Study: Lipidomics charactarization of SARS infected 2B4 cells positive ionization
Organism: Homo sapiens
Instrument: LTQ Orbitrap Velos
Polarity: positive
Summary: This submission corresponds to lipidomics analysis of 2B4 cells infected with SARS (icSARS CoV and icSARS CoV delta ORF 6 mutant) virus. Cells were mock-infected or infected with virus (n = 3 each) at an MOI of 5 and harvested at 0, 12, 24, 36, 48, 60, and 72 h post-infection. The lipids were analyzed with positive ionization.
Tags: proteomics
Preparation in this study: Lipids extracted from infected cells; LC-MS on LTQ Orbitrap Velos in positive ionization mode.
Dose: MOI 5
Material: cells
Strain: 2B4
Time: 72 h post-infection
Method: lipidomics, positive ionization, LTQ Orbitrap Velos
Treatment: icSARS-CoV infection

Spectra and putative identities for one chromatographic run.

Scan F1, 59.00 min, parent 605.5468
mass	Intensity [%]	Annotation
93.0696	13	C7H9+
95.0852	100	C7H11+
97.1008	55	C7H13+
107.0850	13	C8H11+
109.1007	64	C8H13+
111.1163	24	C8H15+
121.1006	37	C9H13+
123.1163	34	C9H15+
135.1162	37	C10H15+
137.1319	12	C10H17+
149.1317	17	C11H17+
151.1474	7	C11H19+
165.1630	8	C12H21+
247.2404	13	C18H31+
264.2673	42
265.2536	30
267.2672	8	C18H35O+
605.5466	97	C39H73O4+ (precursor)
Interpretation: C39H73O4+; most likely C39H74O5 as [M+H-H2O]+. No structure assigned. (p = 0.94)

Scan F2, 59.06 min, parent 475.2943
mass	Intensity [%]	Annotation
91.0573	4
119.0848	8	C9H11+
120.0884	3
155.0095	3
217.2112	2
251.0454	10	C12H12O4P+
307.1075	48	C16H20O4P+
363.1696	100	C20H28O4P+
376.3916	67
377.3950	62
419.1048	5
419.2315	89	C24H36O4P+ (loss of C4H8)
475.2917	8	C28H44O4P+ (precursor)
Interpretation: C28H44O4P+; most likely C28H43O4P as [M+H]+. No structure assigned. (p = 0.96).
Candidates for C28H43O4P [M+H]+, with the chance of each: bis(2,4-ditert-butylphenyl) hydrogen phosphate, CC(C)(C)c1ccc(OP(=O)(O)Oc2ccc(C(C)(C)C)cc2C(C)(C)C)c(C(C)(C)C)c1 0.27; bis(2,6-ditert-butylphenyl) hydrogen phosphate, CC(C)(C)c1cccc(C(C)(C)C)c1OP(=O)(O)Oc1c(C(C)(C)C)cccc1C(C)(C)C 0.05; bis(3,5-ditert-butylphenyl) hydrogen phosphate, CC(C)(C)c1cc(OP(=O)(O)Oc2cc(C(C)(C)C)cc(C(C)(C)C)c2)cc(C(C)(C)C)c1 0.05; bis(3,5-ditert-butyl-4-hydroxyphenyl)phosphinic acid, CC(C)(C)c1cc(P(=O)(O)c2cc(C(C)(C)C)c(O)c(C(C)(C)C)c2)cc(C(C)(C)C)c1O 0.03; not listed 0.60

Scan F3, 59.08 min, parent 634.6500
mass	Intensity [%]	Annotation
95.0853	2	C7H11+
97.1009	1	C7H13+
109.1008	1	C8H13+
123.1164	1	C9H15+
264.2679	1
266.2835	7	C18H36N+
267.2867	1
284.2940	12	C18H38NO+
285.2974	2
368.3874	18	C24H50NO+
369.3906	3
616.6371	4	C42H82NO+ (loss of H2O)
617.6414	2
634.6476	100	C42H84NO2+ (precursor)
Interpretation: [M+H-H2O]+ of Cer 42:0;O2, C42H85NO3. (p = 0.91)

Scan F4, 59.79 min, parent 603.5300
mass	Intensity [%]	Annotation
93.0695	15	C7H9+
95.0851	74	C7H11+
97.1007	38	C7H13+
107.0850	15	C8H11+
109.1006	51	C8H13+
111.1163	18	C8H15+
121.1005	43	C9H13+
123.1162	22	C9H15+
135.1160	42	C10H15+
137.1318	11	C10H17+
149.1316	19	C11H17+
151.1471	9	C11H19+
163.1473	9	C12H19+
247.2405	16	C18H31+
265.2515	37	C18H33O+
266.2836	11
354.3709	12
603.5322	100	C39H71O4+ (precursor)
Interpretation: C39H71O4+; most likely C39H72O5 as [M+H-H2O]+. No structure assigned. Class: Glycerolipids. (p = 0.96)

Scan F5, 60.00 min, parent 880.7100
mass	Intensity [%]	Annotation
184.0725	100	C5H15NO4P+
185.0764	3
880.7072	20	C52H99NO7P+ (precursor)
Interpretation: [M+H]+ of PC O-44:4, C52H98NO7P. (p = 0.91)

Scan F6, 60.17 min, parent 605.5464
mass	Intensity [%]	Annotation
93.0696	4	C7H9+
95.0852	42	C7H11+
97.1008	25	C7H13+
107.0851	5	C8H11+
109.1007	29	C8H13+
111.1164	12	C8H15+
121.1007	16	C9H13+
123.1163	15	C9H15+
135.1162	16	C10H15+
137.1318	8	C10H17+
149.1317	8	C11H17+
151.1473	4	C11H19+
163.1473	4	C12H19+
247.2408	7	C18H31+
264.2673	7
265.2516	17	C18H33O+
267.2669	5	C18H35O+
605.5461	100	C39H73O4+ (precursor)
Interpretation: C39H73O4+; most likely C39H74O5 as [M+H-H2O]+. No structure assigned. Class: Glycerolipids. (p = 0.95)

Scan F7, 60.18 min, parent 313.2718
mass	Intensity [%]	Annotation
95.0851	13	C7H11+
97.1008	4	C7H13+
103.0748	2	C5H11O2+
109.1006	9	C8H13+
111.1164	1	C8H15+
117.0906	1	C6H13O2+
123.1162	5	C9H15+
125.1317	1	C9H17+
131.1057	1	C7H15O2+
137.1316	2	C10H17+
151.1474	1	C11H19+
165.1630	1	C12H21+
173.1531	1	C10H21O2+
221.2249	1	C16H29+ (loss of C3H8O3)
239.2357	4	C16H31O+ (loss of C3H6O2)
257.2461	12	C16H33O2+ (loss of C3H4O)
313.2721	100	C19H37O3+ (precursor)
Interpretation: Composition C19H37O3+; not identified further. Class: Glycerolipids. (p = 1.00)

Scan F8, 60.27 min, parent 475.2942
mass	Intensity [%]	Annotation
119.0850	3
155.0099	2
251.0460	11	C12H12O4P+
307.1076	55	C16H20O4P+
363.1696	100	C20H28O4P+
376.3905	4
377.3950	10
419.2317	36	C24H36O4P+ (loss of C4H8)
Interpretation: C28H44O4P+; most likely C28H43O4P as [M+H]+. No structure assigned. Class: Organic phosphoric acids and derivatives. (p = 0.98).
Candidates for C28H43O4P [M+H]+, with the chance of each: bis(2,4-ditert-butylphenyl) hydrogen phosphate, CC(C)(C)c1ccc(OP(=O)(O)Oc2ccc(C(C)(C)C)cc2C(C)(C)C)c(C(C)(C)C)c1 0.35; not listed 0.65

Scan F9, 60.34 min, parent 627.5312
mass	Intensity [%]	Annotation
91.0539	22	C7H7+
93.0695	14	C7H9+
95.0852	43	C7H11+
97.1008	18	C7H13+
105.0695	17	C8H9+
107.0850	11	C8H11+
109.1007	23	C8H13+
119.0850	27	C9H11+
121.1005	12	C9H13+
123.1162	12	C9H15+
131.0850	9	C10H11+
133.1005	19	C10H13+
135.1162	8	C10H15+
147.1161	11	C11H15+
203.1782	17	C15H23+
341.3032	100	C21H41O3+
395.3123	9	C24H43O4+
627.5317	20	C41H71O4+ (precursor)
Interpretation: C41H71O4+; most likely C41H72O5 as [M+H-H2O]+. No structure assigned. Class: Glycerolipids. (p = 0.95)

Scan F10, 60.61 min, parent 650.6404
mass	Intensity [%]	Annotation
95.0851	3	C7H11+
97.1008	2	C7H13+
109.1007	2	C8H13+
111.1162	1	C8H15+
123.1162	1	C9H15+
252.2681	1
254.2825	1	C17H36N+
264.2671	4	C18H34N+
266.2830	13	C18H36N+
282.2787	1	C18H36NO+
284.2934	19	C18H38NO+
285.2968	1
366.3713	2	C24H48NO+
384.3818	6	C24H50NO2+
602.6240	1
632.6306	13	C42H82NO2+ (loss of H2O)
633.6321	1
650.6414	100	C42H84NO3+ (precursor)
Interpretation: Composition C42H84NO3+; not identified further. Class: Sphingolipids. (p = 1.00)

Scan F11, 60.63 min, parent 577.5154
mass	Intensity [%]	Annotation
93.0695	7	C7H9+
95.0851	70	C7H11+
97.1008	30	C7H13+
107.0849	8	C8H11+
109.1006	47	C8H13+
111.1163	14	C8H15+
121.1006	25	C9H13+
123.1162	27	C9H15+
135.1161	23	C10H15+
137.1317	11	C10H17+
149.1316	13	C11H17+
151.1474	7	C11H19+
163.1474	6	C12H19+
165.1629	6	C12H21+
239.2357	11	C16H31O+
247.2407	9	C18H31+
265.2513	21	C18H33O+
577.5164	100	C37H69O4+ (precursor)
Interpretation: Composition C37H69O4+; not identified further. Class: Glycerolipids. (p = 1.00)

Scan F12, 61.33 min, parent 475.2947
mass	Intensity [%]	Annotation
162.0600	2
162.9987	2
214.9749	2
251.0448	15	C12H12O4P+
253.2417	2
258.2022	2
306.2647	2
307.1075	68	C16H20O4P+
363.1694	100	C20H28O4P+
376.3907	3
377.3968	3
419.2318	37	C24H36O4P+ (loss of C4H8)
Interpretation: C28H44O4P+; most likely C28H43O4P as [M+H]+. No structure assigned. Class: Organic phosphoric acids and derivatives. (p = 0.99).
Candidates for C28H43O4P [M+H]+, with the chance of each: bis(2,4-ditert-butylphenyl) hydrogen phosphate, CC(C)(C)c1ccc(OP(=O)(O)Oc2ccc(C(C)(C)C)cc2C(C)(C)C)c(C(C)(C)C)c1 0.36; not listed 0.64

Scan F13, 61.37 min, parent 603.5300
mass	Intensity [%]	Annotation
93.0695	13	C7H9+
95.0851	73	C7H11+
97.1008	38	C7H13+
107.0851	12	C8H11+
109.1006	53	C8H13+
111.1163	21	C8H15+
121.1006	43	C9H13+
123.1163	24	C9H15+
135.1161	38	C10H15+
137.1315	12	C10H17+
149.1317	17	C11H17+
151.1476	11	C11H19+
163.1471	11	C12H19+
165.1629	7	C12H21+
247.2403	15	C18H31+
252.2673	11
265.2512	33	C18H33O+
603.5320	100	C39H71O4+ (precursor)
Interpretation: C39H71O4+; most likely C39H72O5 as [M+H-H2O]+. No structure assigned. Class: Glycerolipids. (p = 0.96)

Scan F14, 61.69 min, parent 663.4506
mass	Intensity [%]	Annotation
95.0852	4
97.1009	2
109.1005	3
294.3138	10
312.3246	16
313.3275	2
368.3870	26
369.3895	6
439.2011	21	C26H32O4P+
495.2632	100	C30H40O4P+
551.3260	43	C34H48O4P+
607.3884	12	C38H56O4P+ (loss of C4H8)
644.6672	6
645.6684	3
Interpretation: Tentative: Tris(2,4-di-tert-butylphenyl)phosphate (C42H63O4P, [M+H]+), CC(C)(C)c1cc(C(C)(C)C)ccc1OP(=O)(Oc1ccc(C(C)(C)C)cc1C(C)(C)C)Oc1ccc(C(C)(C)C)cc1C(C)(C)C, or a close isomer. (Organic acids and derivatives / Organic phosphoric acids and derivatives)

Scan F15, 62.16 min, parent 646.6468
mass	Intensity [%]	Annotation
95.0852	4	C7H11+
97.1008	5	C7H13+
109.1008	3
111.1165	2
135.1162	2
252.2676	10	C17H34N+
264.2674	90	C18H34N+
266.2831	10	C18H36N+
278.2830	71	C19H36N+
280.2985	33	C19H38N+
282.2781	16	C18H36NO+
292.2986	100	C20H38N+
296.2932	12	C19H38NO+
310.3089	18	C20H40NO+
354.3711	3
382.4041	2
628.6371	3
Interpretation: ceramide; Cer 43:1;O2; C43H85NO3; [M+H-H2O]+.

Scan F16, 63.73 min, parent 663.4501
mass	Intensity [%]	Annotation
95.0851	2
266.2823	2
284.2926	3
368.3860	5
383.1384	13	C22H24O4P+
396.4182	5
439.2010	52	C26H32O4P+
495.2629	100	C30H40O4P+
551.3257	20	C34H48O4P+
607.3882	3	C38H56O4P+ (loss of C4H8)
Interpretation: C42H63O4P, seen as [M+H]+. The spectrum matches Tris(2,4-di-tert-butylphenyl)phosphate, CC(C)(C)c1ccc(OP(=O)(Oc2ccc(C(C)(C)C)cc2C(C)(C)C)Oc2ccc(C(C)(C)C)cc2C(C)(C)C)c(C(C)(C)C)c1 (MSI level 2).

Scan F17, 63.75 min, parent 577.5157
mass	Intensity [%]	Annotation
93.0694	7	C7H9+
95.0851	71	C7H11+
97.1008	31	C7H13+
107.0850	8	C8H11+
109.1006	44	C8H13+
111.1163	14	C8H15+
121.1006	25	C9H13+
123.1162	25	C9H15+
135.1161	27	C10H15+
137.1318	11	C10H17+
149.1317	13	C11H17+
151.1471	6	C11H19+
163.1470	5	C12H19+
165.1631	6	C12H21+
239.2357	13	C16H31O+
247.2410	10	C18H31+
265.2512	22	C18H33O+
577.5161	100	C37H69O4+ (precursor)
Interpretation: Composition C37H69O4+; not identified further. (p = 1.00)

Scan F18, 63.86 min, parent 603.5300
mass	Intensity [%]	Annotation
93.0695	21	C7H9+
95.0852	100	C7H11+
97.1008	46	C7H13+
107.0849	17	C8H11+
109.1007	67	C8H13+
111.1163	24	C8H15+
121.1006	54	C9H13+
123.1163	34	C9H15+
135.1161	52	C10H15+
137.1317	13	C10H17+
149.1318	28	C11H17+
151.1473	11	C11H19+
153.1265	8	C10H17O+
163.1472	13	C12H19+
165.1630	8	C12H21+
247.2406	16	C18H31+
265.2514	32	C18H33O+
603.5322	69	C39H71O4+ (precursor)
Interpretation: C39H71O4+; most likely C39H72O5 as [M+H-H2O]+. No structure assigned. Class: Glycerolipids. (p = 0.96)

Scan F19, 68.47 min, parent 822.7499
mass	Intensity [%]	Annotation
95.0851	18	C7H11+
97.1007	8	C7H13+
109.1006	14	C8H13+
111.1164	5	C8H15+
121.1006	6	C9H13+
123.1162	10	C9H15+
135.1163	7	C10H15+
137.1317	5	C10H17+
184.0724	33
211.2046	5	C14H27O+
237.2201	5	C16H29O+
239.2358	12	C16H31O+
265.2516	6	C18H33O+
313.2721	9	C19H37O3+
523.4694	38	C33H63O4+
549.4848	100	C35H65O4+
551.5006	48	C35H67O4+
577.5164	36	C37H69O4+
Interpretation: Lipid: TG 48:1 (C51H96O6, [M+NH4]+). Only the total of carbons and double bonds is known.

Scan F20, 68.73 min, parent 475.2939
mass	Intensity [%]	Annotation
119.0847	5	C9H11+
120.0881	3
135.0805	3
220.7806	2
251.0463	8	C12H12O4P+
307.1076	54	C16H20O4P+
307.2007	2
363.1697	100	C20H28O4P+
419.2317	56	C24H36O4P+ (loss of C4H8)
434.4030	2
475.2872	4
Interpretation: C28H44O4P+; most likely C28H43O4P as [M+H]+. No structure assigned. Class: Organic phosphoric acids and derivatives. (p = 0.98).
Candidates for C28H43O4P [M+H]+, with the chance of each: bis(2,4-ditert-butylphenyl) hydrogen phosphate, CC(C)(C)c1ccc(OP(=O)(O)Oc2ccc(C(C)(C)C)cc2C(C)(C)C)c(C(C)(C)C)c1 0.35; not listed 0.65

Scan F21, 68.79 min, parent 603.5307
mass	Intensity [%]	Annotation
93.0696	27	C7H9+
95.0852	100	C7H11+
97.1008	54	C7H13+
107.0851	27	C8H11+
109.1007	62	C8H13+
111.0800	6	C7H11O+
111.1164	19	C8H15+
121.1007	67	C9H13+
123.1163	22	C9H15+
135.1162	57	C10H15+
137.1318	6	C10H17+
149.1318	25	C11H17+
151.1475	6	C11H19+
153.1268	5	C10H17O+
163.1475	10	C12H19+
165.1630	6	C12H21+
247.2407	9	C18H31+
265.2515	10	C18H33O+
Interpretation: C39H71O4+; most likely C39H72O5 as [M+H-H2O]+. No structure assigned. (p = 0.96)

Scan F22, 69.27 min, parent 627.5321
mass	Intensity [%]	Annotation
91.0539	19	C7H7+
93.0695	15	C7H9+
95.0851	41	C7H11+
97.1007	14	C7H13+
105.0694	16	C8H9+
107.0850	12	C8H11+
109.1006	24	C8H13+
119.0849	26	C9H11+
121.1005	15	C9H13+
123.1162	13	C9H15+
131.0848	12	C10H11+
133.1005	21	C10H13+
135.1160	9	C10H15+
145.1002	9	C11H13+
147.1161	9	C11H15+
203.1782	17	C15H23+
341.3029	100	C21H41O3+
627.5305	31	C41H71O4+ (precursor)
Interpretation: C41H71O4+; most likely C41H72O5 as [M+H-H2O]+. No structure assigned. (p = 0.95)

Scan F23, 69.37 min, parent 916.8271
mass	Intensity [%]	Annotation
93.0703	22	C7H9+
95.0852	100	C7H11+
97.1009	55	C7H13+
109.1005	63	C8H13+
111.1166	32	C8H15+
121.1000	43	C9H13+
135.1168	51	C10H15+
149.1324	23	C11H17+
204.0691	22
265.2509	31	C18H33O+
306.8454	24
381.4408	19
409.8326	20
469.4774	19
534.8779	23
559.2216	20
634.5288	31
851.0312	24
Interpretation: Tentative composition C58H110NO6+.

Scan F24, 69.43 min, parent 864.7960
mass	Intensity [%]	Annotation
95.0851	30	C7H11+
97.1007	14	C7H13+
109.1006	22	C8H13+
111.1162	8	C8H15+
121.1006	6	C9H13+
123.1162	15	C9H15+
135.1161	8	C10H15+
137.1316	6	C10H17+
184.0717	4
239.2362	9	C16H31O+
247.2407	5	C18H31+
265.2509	16	C18H33O+
537.4854	4
563.4993	10	C36H67O4+
565.5156	100	C36H69O4+
577.5163	90	C37H69O4+
591.5317	90	C38H71O4+
605.5448	8	C39H73O4+
Interpretation: triacylglycerol; TG 51:1; C54H102O6; [M+NH4]+.

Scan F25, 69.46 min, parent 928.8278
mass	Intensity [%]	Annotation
93.0693	12	C7H9+
95.0850	37	C7H11+
97.1008	20	C7H13+
107.0848	16	C8H11+
109.1004	24	C8H13+
121.1005	32	C9H13+
123.1167	12	C9H15+
135.1158	15	C10H15+
149.1310	11	C11H17+
163.1471	18	C12H19+
177.1631	12	C13H21+
265.2515	18	C18H33O+
271.2416	17	C20H31+
289.2508	35	C20H33O+
341.3060	13	C24H39N+•
605.5468	75	C39H73O4+
627.5307	68	C41H71O4+
629.5454	100	C41H73O4+
Interpretation: triacylglycerol; TG 56:4; C59H106O6; [M+NH4]+.

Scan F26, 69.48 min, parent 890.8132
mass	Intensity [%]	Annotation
95.0851	23	C7H11+
97.1008	12	C7H13+
109.1006	18	C8H13+
111.1162	6	C8H15+
121.1006	10	C9H13+
123.1162	10	C9H15+
135.1161	12	C10H15+
149.1316	6	C11H17+
239.2357	6	C16H31O+
247.2404	5	C18H31+
265.2512	19	C18H33O+
279.2666	8	C19H35O+
563.4999	8	C36H67O4+
577.5163	54	C37H69O4+
591.5316	100	C38H71O4+
603.5318	22	C39H71O4+
605.5471	8	C39H73O4+
617.5467	45	C40H73O4+
Interpretation: triacylglycerol; TG 53:2; C56H104O6; [M+NH4]+. Only the total of carbons and double bonds is known.

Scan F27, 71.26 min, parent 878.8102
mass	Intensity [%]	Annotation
93.0695	13	C7H9+
95.0852	100	C7H11+
97.1008	36	C7H13+
109.1007	64	C8H13+
111.1163	17	C8H15+
121.1007	28	C9H13+
123.1162	36	C9H15+
135.1162	29	C10H15+
137.1321	14	C10H17+
149.1317	12	C11H17+
151.1468	8	C11H19+
184.0725	62
239.2359	11	C16H31O+
247.2406	12	C18H31+
265.2521	21	C18H33O+
577.5165	52	C37H69O4+
579.5296	52	C37H71O4+
605.5469	45	C39H73O4+
Interpretation: [M+NH4]+ of TG 52:1, C55H104O6 (rule-based lipid annotation).

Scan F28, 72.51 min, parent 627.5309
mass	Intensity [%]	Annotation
91.0538	61	C7H7+
93.0694	48	C7H9+
95.0851	100	C7H11+
97.1008	23	C7H13+
105.0693	49	C8H9+
107.0848	24	C8H11+
109.1005	50	C8H13+
117.0695	24	C9H9+
119.0849	71	C9H11+
121.1003	23	C9H13+
123.1163	18	C9H15+
131.0847	23	C10H11+
133.1005	46	C10H13+
135.1163	14	C10H15+
145.0999	14	C11H13+
147.1157	21	C11H15+
203.1776	17	C15H23+
341.3029	77	C21H41O3+
Interpretation: C41H71O4+; most likely C41H72O5 as [M+H-H2O]+. No structure assigned. Class: Glycerolipids. (p = 0.93)

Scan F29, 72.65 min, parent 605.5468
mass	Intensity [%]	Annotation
93.0694	12	C7H9+
95.0851	100	C7H11+
97.1007	57	C7H13+
107.0849	14	C8H11+
109.1006	66	C8H13+
111.1162	23	C8H15+
121.1005	38	C9H13+
123.1162	35	C9H15+
135.1161	39	C10H15+
137.1317	12	C10H17+
149.1316	19	C11H17+
151.1473	7	C11H19+
163.1474	6	C12H19+
165.1628	6	C12H21+
247.2402	9	C18H31+
265.2509	16	C18H33O+
267.2668	4	C18H35O+
605.5457	52	C39H73O4+ (precursor)
Interpretation: C39H73O4+; most likely C39H74O5 as [M+H-H2O]+. No structure assigned. Class: Glycerolipids. (p = 0.95)
